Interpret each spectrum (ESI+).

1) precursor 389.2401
30-100%: m/z 84.082 [C5H10N+], 86.097 [C5H12N+], 116.071 [C5H10NO2+], 173.129 [C8H17N2O2+], 189.124 [C8H17N2O3+], 201.124 [C9H17N2O3+], 246.124
10-30%: m/z 70.066 [C4H8N+], 72.082 [C4H10N+], 115.051 [C4H7N2O2+], 132.081 [C9H10N+], 187.087 [C11H11N2O+], 274.120, 307.203, 353.208
0-10%: m/z 110.072 [C5H8N3+], 114.067 [C4H8N3O+], 129.103 [C6H13N2O+], 130.087 [C6H12NO2+], 147.113 [C6H15N2O2+], 325.213, 371.219
Annotation: Likely formula C17H32N4O6 ([M+H]+, ion C17H33N4O6+). Likely class: Polypeptides. Retention time: 637 s.

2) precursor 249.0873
30-100%: m/z 187.087 [C11H11N2O+ loss of CH2O3], 213.067 [C12H9N2O2+ loss of 2 H2O], 231.077 [C12H11N2O3+ loss of H2O]
10-30%: m/z 153.092 [C9H13O2+ loss of C3N2O2], 159.092 [C10H11N2+ loss of C2H2O4], 177.067 [C9H9N2O2+ loss of C3H4O2], 205.098 [C11H13N2O2+ loss of CO2], 249.088 [C12H13N2O4+ (precursor)]
0-10%: m/z 70.066 [C4H8N+], 72.082, 84.082, 86.097, 137.060 [C8H9O2+], 149.097 [C10H13O+ loss of C2N2O3], 161.096, 167.107, 171.102, 177.091 [C11H13O2+ loss of CN2O2], 185.072 [C11H9N2O+ loss of CH2O2 + H2O], 195.102, 203.082 [C11H11N2O2+ loss of CH2O2], 213.112
Annotation: Likely formula C12H12N2O4 ([M+H]+, ion C12H13N2O4+). Retention time: 639 s.

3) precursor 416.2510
30-100%: m/z 70.066 [C4H8N+], 86.097 [C5H12N+], 159.092 [C10H11N2+], 200.140 [C9H18N3O2+], 273.136 [C13H21O6+]
10-30%: m/z 72.082 [C4H10N+], 84.082 [C5H10N+], 110.072 [C5H8N3+], 116.071 [C5H10NO2+], 130.066 [C9H8N+], 142.062 [C5H8N3O2+], 155.118 [C8H15N2O+], 169.077 [C11H9N2+], 170.061 [C11H8NO+], 172.072 [C6H10N3O3+], 183.114 [C9H15N2O2+], 239.082, 256.109
0-10%: m/z 88.040 [C3H6NO2+], 122.072 [C6H8N3+], 130.087 [C6H12NO2+], 132.102 [C6H14NO2+]
Annotation: Likely formula C18H33N5O6 ([M+H]+, ion C18H34N5O6+). Retention time: 641 s.

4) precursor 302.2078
30-100%: m/z 86.097 [C5H12N+], 143.118 [C7H15N2O+], 159.092 [C10H11N2+]
10-30%: m/z 70.066 [C4H8N+], 114.056 [C5H8NO2+], 116.071 [C5H10NO2+], 132.102 [C6H14NO2+], 170.061, 171.113 [C8H15N2O2+], 285.124
0-10%: m/z 84.082 [C5H10N+], 107.050, 120.081, 129.103, 130.066 [C9H8N+], 132.081 [C9H10N+], 144.081 [C10H10N+], 171.077 [C7H11N2O3+], 172.076, 257.129
Annotation: Likely formula C14H27N3O4 ([M+H]+, ion C14H28N3O4+). Retention time: 644 s.

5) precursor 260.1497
30-100%: m/z 74.025 [C2H4NO2+], 187.134 [C10H19O3+ loss of C2H3NO2], 196.134 [C11H18NO2+ loss of CH2O2 + H2O], 214.144 [C11H20NO3+ loss of CH2O2]
10-30%: m/z 84.082 [C5H10N+], 123.117 [C9H15+], 189.113 [C9H17O4+ loss of C3H5NO], 225.113 [C12H17O4+ loss of H2O + NH3], 243.113, 260.151 [C12H22NO5+ (precursor)]
0-10%: m/z 70.066 [C4H8N+], 72.082 [C4H10N+], 86.097 [C5H12N+], 125.097 [C8H13O+], 133.102 [C10H13+], 169.123 [C10H17O2+ loss of C2H5NO3], 171.102 [C9H15O3+ loss of C3H7NO2], 186.092, 189.092 [C12H13O2+ loss of H9NO3], 224.129 [C12H18NO3+ loss of 2 H2O], 242.140 [C12H20NO4+ loss of H2O], 244.097
Annotation: Likely formula C12H21NO5 ([M+H]+, ion C12H22NO5+). Retention time: 645 s.

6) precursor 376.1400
30-100%: m/z 295.097 [C18H15O4+ loss of CH7NO3], 297.113 [C18H17O4+ loss of CH5NO3], 312.124 [C18H18NO4+ loss of CH2O2 + H2O], 313.108 [C18H17O5+ loss of CH5NO2], 330.135 [C18H20NO5+ loss of CH2O2]
10-30%: m/z 86.097 [C5H12N+], 116.071 [C5H10NO2+], 253.087 [C16H13O3+], 255.102 [C16H15O3+], 299.092 [C17H15O5+ loss of C2H7NO2], 323.092 [C19H15O5+ loss of 2 H2O + NH3], 359.114 [C19H19O7+ loss of NH3]
0-10%: m/z 70.066 [C4H8N+], 84.082 [C5H10N+], 120.081 [C8H10N+], 132.102 [C6H14NO2+], 215.139, 216.143, 233.166, 281.082 [C17H13O4+ loss of C2H9NO3], 341.103 [C19H17O6+ loss of H2O + NH3], 376.142 [C19H22NO7+ (precursor)]
Annotation: The ion is C19H22NO7+. Retention time: 646 s.

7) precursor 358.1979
30-100%: m/z 86.097 [C5H12N+], 116.071 [C5H10NO2+]
10-30%: m/z 70.066 [C4H8N+], 200.140 [C9H18N3O2+], 243.135 [C11H19N2O4+]
0-10%: m/z 69.071, 72.082, 84.082 [C5H10N+], 114.067 [C4H8N3O+], 132.081, 155.118, 183.114, 187.087, 216.114, 229.155 [C11H21N2O3+], 244.109
Annotation: Likely formula C16H27N3O6 ([M+H]+, ion C16H28N3O6+). Retention time: 647 s.
Ranked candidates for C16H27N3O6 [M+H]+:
  CCC(C)C(NC(=O)C(CO)NC(C)=O)C(=O)N1CCCC1C(=O)O (in silico) 0.12
  none of these 0.88

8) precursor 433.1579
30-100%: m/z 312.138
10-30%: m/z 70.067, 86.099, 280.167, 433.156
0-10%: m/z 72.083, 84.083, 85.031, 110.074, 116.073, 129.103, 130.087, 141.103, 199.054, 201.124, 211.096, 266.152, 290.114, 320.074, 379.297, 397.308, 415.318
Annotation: No annotation. Retention time: 650 s.

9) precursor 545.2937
30-100%: m/z 86.097 [C5H12N+], 244.093 [C7H12N6O4+•], 315.131 [C12H19N4O6+]
10-30%: m/z 187.072 [C7H11N2O4+], 215.140 [C10H19N2O3+], 231.171 [C11H23N2O3+], 287.136
0-10%: m/z 84.082 [C5H10N+], 89.060 [C4H9O2+], 156.077 [C6H10N3O2+], 157.134 [C8H17N2O+], 159.077 [C6H11N2O3+], 185.129 [C9H17N2O2+], 200.104 [C8H14N3O3+], 200.140 [C9H18N3O2+], 201.124 [C9H17N2O3+], 216.143, 228.098 [C9H14N3O4+], 229.119 [C10H17N2O4+], 242.150 [C11H20N3O3+], 312.156 [C14H22N3O5+], 383.193 [C17H27N4O6+]
Annotation: Likely formula C23H40N6O9 ([M+H]+, ion C23H41N6O9+). Retention time: 651 s.

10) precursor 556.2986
30-100%: m/z 213.124 [C10H17N2O3+]
10-30%: m/z 116.071 [C5H10NO2+], 209.093 [C10H13N2O3+], 227.103
0-10%: m/z 245.113, 280.166, 298.177, 326.172 [C15H24N3O5+]
Annotation: Likely formula C25H41N5O9 ([M+H]+, ion C25H42N5O9+). Retention time: 652 s.
Ranked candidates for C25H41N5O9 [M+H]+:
  CC(=O)NC(C(=O)NC(C(=O)NC(C(=O)N1CCCC1C(=O)N1CCCC1C(=O)O)C(C)C)C(C)O)C(C)O (in silico) 0.21
  none of these 0.79

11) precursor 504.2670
30-100%: m/z 72.082 [C4H10N+], 233.150 [C10H21N2O4+]
10-30%: m/z 70.066 [C4H8N+], 74.061 [C3H8NO+], 86.097 [C5H12N+], 132.102 [C6H14NO2+], 173.056 [C6H9N2O4+], 187.145 [C9H19N2O2+], 201.124 [C9H17N2O3+], 215.140 [C10H19N2O3+]
0-10%: m/z 55.055, 84.045, 84.082 [C5H10N+], 110.072 [C5H8N3+], 116.071 [C5H10NO2+], 129.103 [C6H13N2O+], 226.120, 244.130 [C10H18N3O4+], 258.145, 272.125 [C11H18N3O5+], 355.162 [C15H23N4O6+], 373.173
Annotation: Likely formula C21H37N5O9 ([M+H]+, ion C21H38N5O9+). Retention time: 653 s.

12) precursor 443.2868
30-100%: m/z 86.097 [C5H12N+], 116.071 [C5H10NO2+], 187.145 [C9H19N2O2+], 201.124 [C9H17N2O3+], 215.140 [C10H19N2O3+], 229.119 [C10H17N2O4+], 229.155 [C11H21N2O3+]
10-30%: m/z 70.066 [C4H8N+], 72.082 [C4H10N+], 187.109 [C8H15N2O3+]
0-10%: m/z 84.082 [C5H10N+], 110.072, 129.103, 130.087, 169.134, 185.093, 197.129, 211.145, 213.087, 215.104 [C9H15N2O4+], 296.078, 330.167
Annotation: Likely formula C21H38N4O6 ([M+H]+, ion C21H39N4O6+). Retention time: 653 s.
Ranked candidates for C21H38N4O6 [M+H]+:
  CCC(C)C(NC(=O)C(N)C(C)O)C(=O)NC(C(=O)N1CCCC1C(=O)O)C(C)CC (in silico) 0.07
  CCC(C)C(NC(=O)C(N)C(C)O)C(=O)NC(CC(C)C)C(=O)N1CCCC1C(=O)O (in silico) 0.04
  none of these 0.89

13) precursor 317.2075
30-100%: m/z 84.082 [C5H10N+], 86.097 [C5H12N+], 188.071, 205.098, 254.176 [C14H24NO3+ loss of CH5NO2]
10-30%: m/z 317.208 [C15H29N2O5+ (precursor)]
0-10%: m/z 69.071 [C5H9+], 70.066, 116.071, 129.103 [C6H13N2O+], 130.087 [C6H12NO2+], 141.103, 147.113, 236.165 [C14H22NO2+ loss of CH7NO3], 253.192 [C14H25N2O2+ loss of CH2O2 + H2O], 281.187, 299.197
Annotation: Likely formula C15H28N2O5 ([M+H]+, ion C15H29N2O5+). Retention time: 654 s.
Ranked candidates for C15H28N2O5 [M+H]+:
  9-[[(5S)-5-amino-5-carboxypentyl]amino]-9-oxononanoic acid, NC(CCCCNC(=O)CCCCCCCC(=O)O)C(=O)O 0.19
  9-[[(1S)-5-amino-1-carboxypentyl]amino]-9-oxononanoic acid, NCCCCC(NC(=O)CCCCCCCC(=O)O)C(=O)O (in silico) 0.06
  none of these 0.75

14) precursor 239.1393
30-100%: m/z 134.097 [C9H12N+], 197.129 [C10H17N2O2+ loss of C2H2O]
10-30%: m/z 84.082 [C5H10N+], 176.108 [C11H14NO+ loss of CH5NO2], 193.134 [C11H17N2O+ loss of CH2O2], 194.118 [C11H16NO2+ loss of CH3NO], 239.140 [C12H19N2O3+ (precursor)]
0-10%: m/z 70.066, 86.097, 89.060, 130.087 [C6H12NO2+], 151.123, 158.097 [C11H12N+ loss of CH7NO3], 175.124 [C11H15N2+ loss of CH2O2 + H2O]
Annotation: Likely formula C12H18N2O3 ([M+H]+, ion C12H19N2O3+). Retention time: 654 s.
Ranked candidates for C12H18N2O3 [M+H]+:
  CC(=O)NC(CCCCn1cccc1)C(=O)O (in silico) 0.13
  CC(=O)c1cccn1CCCCC(N)C(=O)O (in silico) 0.06
  none of these 0.81

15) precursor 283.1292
30-100%: m/z 89.060 [C4H9O2+], 133.086 [C6H13O3+], 283.130 [C13H19N2O5+ (precursor)]
10-30%: m/z 84.082 [C5H10N+], 134.097 [C9H12N+], 176.108 [C11H14NO+], 197.129 [C10H17N2O2+ loss of C3H2O3], 219.114 [C12H15N2O2+ loss of CH2O2 + H2O], 237.124 [C12H17N2O3+ loss of CH2O2]
0-10%: m/z 70.066 [C4H8N+], 72.082, 86.097 [C5H12N+], 110.072, 116.071 [C5H10NO2+], 130.087, 136.076 [C8H10NO+], 175.123, 177.113, 193.134 [C11H17N2O+ loss of C2H2O4], 239.141 [C12H19N2O3+ loss of CO2], 247.110, 265.120 [C13H17N2O4+ loss of H2O]
Annotation: Likely formula C13H18N2O5 ([M+H]+, ion C13H19N2O5+). Retention time: 655 s.

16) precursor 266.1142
30-100%: m/z 151.051 [C7H7N2O2+], 220.109 [C11H14N3O2+ loss of CH2O2]
10-30%: m/z 70.066 [C4H8N+], 169.061 [C7H9N2O3+ loss of C5H7NO], 248.104 [C12H14N3O3+ loss of H2O], 266.115 [C12H16N3O4+ (precursor)]
0-10%: m/z 72.082, 84.082 [C5H10N+], 86.097 [C5H12N+], 110.072, 116.071, 120.081, 122.072, 123.056, 141.066 [C6H9N2O2+], 191.119 [C11H15N2O+ loss of CHNO3], 221.112
Annotation: Likely formula C12H15N3O4 ([M+H]+, ion C12H16N3O4+). Likely class: Carboxylic acids and derivatives. Retention time: 657 s.

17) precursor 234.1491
30-100%: m/z 234.149 [C14H20NO2+ (precursor)]
10-30%: m/z 84.082 [C5H10N+], 148.076 [C9H10NO+ loss of C5H10O], 176.107 [C11H14NO+ loss of C3H6O], 192.139 [C12H18NO+ loss of C2H2O], 216.139 [C14H18NO+ loss of H2O]
0-10%: m/z 59.050 [C3H7O+], 69.071 [C5H9+], 70.066 [C4H8N+], 72.082 [C4H10N+], 86.097 [C5H12N+], 110.072, 116.071 [C5H10NO2+], 120.081 [C8H10N+], 170.082, 173.082, 175.039, 188.136, 190.122, 202.134, 216.086, 217.107
Annotation: The ion is C14H20NO2+. Retention time: 657 s.

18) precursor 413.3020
30-100%: m/z 70.066 [C4H8N+], 72.082 [C4H10N+], 84.082 [C5H10N+], 86.097 [C5H12N+], 88.077 [C4H10NO+], 116.071 [C5H10NO2+], 377.281 [C22H37N2O3+ loss of 2 H2O], 395.292 [C22H39N2O4+ loss of H2O]
10-30%: m/z 87.092 [C4H11N2+], 105.103 [C4H13N2O+], 110.072, 120.081 [C8H10N+], 130.087 [C6H12NO2+], 271.168 [C13H23N2O4+], 273.125, 342.244 [C22H32NO2+ loss of H9NO3], 359.271 [C22H35N2O2+ loss of 3 H2O], 360.254 [C22H34NO3+ loss of 2 H2O + NH3]
0-10%: m/z 84.045 [C4H6NO+], 132.077, 327.193 [C16H27N2O5+ loss of C6H14], 413.302 [C22H41N2O5+ (precursor)]
Annotation: Likely formula C22H40N2O5 ([M+H]+, ion C22H41N2O5+). Retention time: 658 s.

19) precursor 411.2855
30-100%: m/z 70.066 [C4H8N+], 72.082 [C4H10N+], 84.082 [C5H10N+], 86.097 [C5H12N+], 116.071 [C5H10NO2+], 375.266 [C22H35N2O3+ loss of 2 H2O], 393.277 [C22H37N2O4+ loss of H2O]
10-30%: m/z 84.045 [C4H6NO+], 110.072, 120.081 [C8H10N+], 124.040 [C6H6NO2+], 129.103 [C6H13N2O+], 130.087 [C6H12NO2+], 150.056 [C8H8NO2+], 180.078 [C10H12O3+•], 218.102, 269.154, 340.228 [C22H30NO2+ loss of H9NO3], 357.255 [C22H33N2O2+ loss of 3 H2O], 358.239 [C22H32NO3+ loss of 2 H2O + NH3], 376.247, 411.287 [C22H39N2O5+ (precursor)]
Annotation: The ion is C22H39N2O5+. Retention time: 658 s.

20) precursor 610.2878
30-100%: m/z 84.082 [C5H10N+], 129.103 [C6H13N2O+]
10-30%: m/z 70.066 [C4H8N+], 116.071 [C5H10NO2+], 311.140 [C18H19N2O3+], 339.135 [C19H19N2O4+], 450.204 [C25H28N3O5+], 495.226 [C26H31N4O6+]
0-10%: m/z 72.082, 86.097 [C5H12N+], 110.072, 213.124 [C10H17N2O3+], 269.129 [C16H17N2O2+], 356.162, 380.198 [C22H26N3O3+], 395.163 [C22H23N2O5+], 422.209 [C24H28N3O4+], 449.220, 454.199 [C24H28N3O6+], 467.231 [C25H31N4O5+], 477.215 [C26H29N4O5+], 482.195
Annotation: Likely formula C31H39N5O8 ([M+H]+, ion C31H40N5O8+). Retention time: 658 s.

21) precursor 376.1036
30-100%: m/z 70.066 [C4H8N+], 86.097, 116.071 [C5H10NO2+], 120.081 [C8H10N+], 219.066 [C12H11O4+], 233.166, 296.093 [C17H14NO4+ loss of CH4O4], 314.104 [C17H16NO5+ loss of CH2O3], 340.083 [C18H14NO6+ loss of 2 H2O], 358.093 [C18H16NO7+ loss of H2O], 376.105 [C18H18NO8+ (precursor)]
10-30%: m/z 72.082 [C4H10N+], 84.082 [C5H10N+], 114.067, 129.103, 130.087 [C6H12NO2+], 255.113, 271.112, 284.093 [C16H14NO4+ loss of C2H4O4], 312.088 [C17H14NO5+ loss of CH2O2 + H2O], 330.099 [C17H16NO6+ loss of CH2O2]
0-10%: m/z 110.072
Annotation: The ion is C18H18NO8+. Retention time: 659 s.

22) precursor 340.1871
30-100%: m/z 179.071 [C10H11O3+], 209.081 [C11H13O4+]
10-30%: m/z 70.066 [C4H8N+], 84.082 [C5H10N+], 86.097 [C5H12N+], 191.071 [C11H11O3+], 211.145 [C11H19N2O2+], 340.186 [C16H26N3O5+ (precursor)]
0-10%: m/z 72.082 [C4H10N+], 103.040, 110.072 [C5H8N3+], 114.067, 116.071 [C5H10NO2+], 120.081 [C8H10N+], 122.097 [C8H12N+], 130.087, 132.102 [C6H14NO2+], 163.076 [C10H11O2+], 165.055 [C9H9O3+], 213.124, 296.199, 323.162
Annotation: Ion formula probably C16H26N3O5+. Retention time: 664 s.

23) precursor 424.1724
30-100%: m/z 86.097 [C5H12N+], 120.081 [C8H10N+], 166.087 [C9H12NO2+]
10-30%: m/z 84.045 [C4H6NO+], 130.050 [C5H8NO3+], 186.092 [C12H12NO+], 232.097 [C13H14NO3+], 278.103 [C14H16NO5+]
0-10%: m/z 70.066 [C4H8N+], 72.082, 84.082 [C5H10N+], 102.056 [C4H8NO2+], 116.071, 118.087, 131.049, 149.060, 168.066, 182.082, 241.082 [C10H13N2O5+], 243.134, 251.140, 295.130 [C14H19N2O5+]
Annotation: Likely formula C19H25N3O8 ([M+H]+, ion C19H26N3O8+). Retention time: 664 s.
Ranked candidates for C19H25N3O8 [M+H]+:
  NC(CCC(=O)NC(CCC(=O)NC(Cc1ccccc1)C(=O)O)C(=O)O)C(=O)O (in silico) 0.17
  NC(CCC(=O)NC(CCC(=O)O)C(=O)NC(Cc1ccccc1)C(=O)O)C(=O)O (in silico) 0.03
  none of these 0.80

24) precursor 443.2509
30-100%: m/z 70.066 [C4H8N+], 201.124 [C9H17N2O3+], 215.140 [C10H19N2O3+]
10-30%: m/z 86.097 [C5H12N+], 116.071 [C5H10NO2+], 187.145 [C9H19N2O2+]
0-10%: m/z 72.082 [C4H10N+], 84.082 [C5H10N+], 110.072, 130.087, 169.134, 183.114, 183.150, 229.119 [C10H17N2O4+], 229.154
Annotation: Likely formula C20H34N4O7 ([M+H]+, ion C20H35N4O7+). Retention time: 664 s.

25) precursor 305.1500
30-100%: m/z 305.152 [C16H21N2O4+ (precursor)]
10-30%: m/z 70.066 [C4H8N+], 84.082 [C5H10N+], 261.124 [C14H17N2O3+ loss of C2H4O], 287.140 [C16H19N2O3+ loss of H2O]
0-10%: m/z 72.082 [C4H10N+], 86.097 [C5H12N+], 110.072, 112.076 [C6H10NO+], 112.088, 116.071 [C5H10NO2+], 118.050 [C4H8NO3+], 128.071 [C6H10NO2+], 187.113 [C13H15O+], 215.107 [C14H15O2+ loss of C2H6N2O2], 233.118 [C14H17O3+ loss of C2H4N2O], 243.114 [C14H15N2O2+ loss of C2H6O2], 243.150 [C15H19N2O+ loss of CH2O3], 251.129 [C14H19O4+ loss of C2H2N2], 259.145 [C15H19N2O2+ loss of CH2O2], 269.130 [C16H17N2O2+ loss of 2 H2O], 270.113 [C16H16NO3+ loss of H2O + NH3]
Annotation: The ion is C16H21N2O4+. Retention time: 666 s.

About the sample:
Organism or sample type: Mus musculus
Instrument: Q-Exactive
Study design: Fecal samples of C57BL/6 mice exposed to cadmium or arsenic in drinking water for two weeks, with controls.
Time: 2 weeks exposure
Strain: C57BL/6
Material: feces
Medium: drinking water
Method: nanoLC Q-Exactive positive DDA
Data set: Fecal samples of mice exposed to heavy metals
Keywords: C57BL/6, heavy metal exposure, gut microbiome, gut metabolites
